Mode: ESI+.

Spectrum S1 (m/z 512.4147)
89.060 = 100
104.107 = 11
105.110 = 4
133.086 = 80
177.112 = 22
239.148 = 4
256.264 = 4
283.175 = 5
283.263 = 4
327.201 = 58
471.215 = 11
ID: C26H58NO8+; most likely C26H54O8 as [M+NH4]+. No structure assigned. Confidence 0.95. tR 5.7 min.
Peak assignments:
  327.201 = C14H31O8+
  283.175 = C12H27O7+
  256.264 = C16H34NO+
  239.148 = C10H23O6+
  177.112 = C8H17O4+
  133.086 = C6H13O3+
  89.060 = C4H9O2+
Possible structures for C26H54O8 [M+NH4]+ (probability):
  Dodecylheptaglycol, CCCCCCCCCCCCOCCOCCOCCOCCOCCOCCOCCO 0.30
  CCCCCCCCCCC(C)OCCOCCOCCOCCOCCOCCOCCO (in silico) 0.05
  other 0.65

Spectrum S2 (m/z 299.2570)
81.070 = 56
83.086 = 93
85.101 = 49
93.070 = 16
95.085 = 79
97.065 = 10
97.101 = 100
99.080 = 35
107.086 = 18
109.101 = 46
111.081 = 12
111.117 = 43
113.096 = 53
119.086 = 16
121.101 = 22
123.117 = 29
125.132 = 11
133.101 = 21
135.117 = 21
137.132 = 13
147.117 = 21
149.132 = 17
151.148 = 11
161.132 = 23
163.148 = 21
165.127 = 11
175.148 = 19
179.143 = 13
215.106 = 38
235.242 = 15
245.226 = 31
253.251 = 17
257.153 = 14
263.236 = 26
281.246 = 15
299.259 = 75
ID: Ion formula C18H35O3+; adduct and structure open. Confidence 1.00. tR 5.7 min.
Peak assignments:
  299.259 = C18H35O3+ precursor
  281.246 = C18H33O2+ (H2O lost)
  263.236 = C18H31O+ (2 H2O lost)
  253.251 = C17H33O+ (CH2O2 lost)
  245.226 = C18H29+ (3 H2O lost)
  235.242 = C17H31+ (CH2O2 + H2O lost)
  163.148 = C12H19+
  161.132 = C12H17+
  151.148 = C11H19+
  149.132 = C11H17+
  147.117 = C11H15+
  137.132 = C10H17+
  135.117 = C10H15+
  133.101 = C10H13+
  125.132 = C9H17+
  123.117 = C9H15+
  121.101 = C9H13+
  119.086 = C9H11+
  113.096 = C7H13O+
  111.117 = C8H15+
  111.081 = C7H11O+
  109.101 = C8H13+
  107.086 = C8H11+
  99.080 = C6H11O+
  97.101 = C7H13+
  97.065 = C6H9O+
  95.085 = C7H11+
  93.070 = C7H9+
  85.101 = C6H13+
  83.086 = C6H11+
  81.070 = C6H9+

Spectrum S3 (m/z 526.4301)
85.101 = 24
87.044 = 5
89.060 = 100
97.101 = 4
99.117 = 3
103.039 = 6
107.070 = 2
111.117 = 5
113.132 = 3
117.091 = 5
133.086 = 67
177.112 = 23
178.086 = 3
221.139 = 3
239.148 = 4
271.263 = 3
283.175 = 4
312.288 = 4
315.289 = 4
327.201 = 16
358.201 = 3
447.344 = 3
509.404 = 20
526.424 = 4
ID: C27H60NO8+; most likely C27H56O8 as [M+NH4]+. No structure assigned. Class: Organooxygen compounds. Confidence 0.96. tR 5.8 min.
Peak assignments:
  509.404 = C27H57O8+ (NH3 lost)
  327.201 = C14H31O8+
  239.148 = C10H23O6+
  117.091 = C6H13O2+
  111.117 = C8H15+
  103.039 = C4H7O3+
  87.044 = C4H7O2+
  85.101 = C6H13+
Possible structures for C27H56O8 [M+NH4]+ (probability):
  CCCCCCCCCCCCCOCCOCCOCCOCCOCCOCCOCCO 0.19
  CCCCCCCCCCCC(C)OCCOCCOCCOCCOCCOCCOCCO (in silico) 0.10
  other 0.71

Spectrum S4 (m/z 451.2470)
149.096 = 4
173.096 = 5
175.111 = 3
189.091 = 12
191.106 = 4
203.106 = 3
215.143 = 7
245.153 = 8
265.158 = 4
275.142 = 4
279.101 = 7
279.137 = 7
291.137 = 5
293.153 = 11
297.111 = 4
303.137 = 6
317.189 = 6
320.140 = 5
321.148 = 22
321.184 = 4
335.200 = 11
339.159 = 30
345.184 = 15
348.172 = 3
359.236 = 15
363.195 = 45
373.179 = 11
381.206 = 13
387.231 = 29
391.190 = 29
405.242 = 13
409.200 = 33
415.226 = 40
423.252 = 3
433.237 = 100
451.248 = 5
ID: Ion formula C28H35O5+; adduct and structure open. Confidence 0.98. tR 5.8 min.
Peak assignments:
  451.248 = C28H35O5+ precursor
  433.237 = C28H33O4+ (H2O lost)
  415.226 = C28H31O3+ (2 H2O lost)
  409.200 = C25H29O5+ (C3H6 lost)
  405.242 = C27H33O3+ (CH2O2 lost)
  391.190 = C25H27O4+ (C3H8O lost)
  387.231 = C27H31O2+ (CH2O2 + H2O lost)
  381.206 = C24H29O4+ (C4H6O lost)
  373.179 = C25H25O3+ (C3H10O2 lost)
  363.195 = C24H27O3+ (C4H8O2 lost)
  359.236 = C26H31O+ (C2H4O4 lost)
  345.184 = C24H25O2+
  339.159 = C21H23O4+
  335.200 = C23H27O2+
  321.184 = C22H25O2+
  321.148 = C21H21O3+
  317.189 = C23H25O+
  303.137 = C21H19O2+
  297.111 = C18H17O4+
  293.153 = C20H21O2+
  291.137 = C20H19O2+
  279.137 = C19H19O2+
  279.101 = C18H15O3+
  245.153 = C16H21O2+
  215.143 = C15H19O+
  191.106 = C12H15O2+
  189.091 = C12H13O2+
  173.096 = C12H13O+

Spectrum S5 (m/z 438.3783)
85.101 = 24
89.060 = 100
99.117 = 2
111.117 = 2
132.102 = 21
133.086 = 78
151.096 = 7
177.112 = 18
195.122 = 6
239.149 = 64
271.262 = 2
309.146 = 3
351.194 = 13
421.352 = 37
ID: Ion formula C23H52NO6+; adduct and structure open. Confidence 1.00. tR 5.9 min.
Peak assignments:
  421.352 = C23H49O6+ (NH3 lost)
  239.149 = C10H23O6+
  195.122 = C8H19O5+
  151.096 = C6H15O4+
  85.101 = C6H13+

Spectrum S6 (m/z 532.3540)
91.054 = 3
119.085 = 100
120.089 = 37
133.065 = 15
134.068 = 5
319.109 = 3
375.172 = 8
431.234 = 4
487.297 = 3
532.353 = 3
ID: Unknown. tR 6.4 min.

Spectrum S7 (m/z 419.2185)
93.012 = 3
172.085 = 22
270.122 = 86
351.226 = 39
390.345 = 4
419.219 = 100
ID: Unassigned. tR 6.5 min.

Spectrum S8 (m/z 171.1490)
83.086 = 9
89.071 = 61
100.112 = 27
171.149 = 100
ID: C9H19N2O+; most likely C9H18N2O as [M+H]+. No structure assigned. Confidence 0.98. tR 7.4 min.
Peak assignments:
  171.149 = C9H19N2O+ precursor
  100.112 = C6H14N+ (C3H5NO lost)
  89.071 = C3H9N2O+ (C6H10 lost)
  83.086 = C6H11+ (C3H8N2O lost)
Possible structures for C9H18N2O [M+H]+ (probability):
  1-Cyclohexyl-3-ethylurea, CCNC(=O)NC1CCCCC1 0.24
  2-amino-N-cyclohexylpropanamide, CC(N)C(=O)NC1CCCCC1 0.07
  other 0.69

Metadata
Source: Homo sapiens
MS platform: Q Exactive
Study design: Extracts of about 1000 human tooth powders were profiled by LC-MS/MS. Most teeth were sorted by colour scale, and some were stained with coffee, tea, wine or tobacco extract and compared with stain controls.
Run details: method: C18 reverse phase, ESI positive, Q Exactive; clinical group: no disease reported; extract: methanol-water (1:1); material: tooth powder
Study: phase2 1000 teeth
Repository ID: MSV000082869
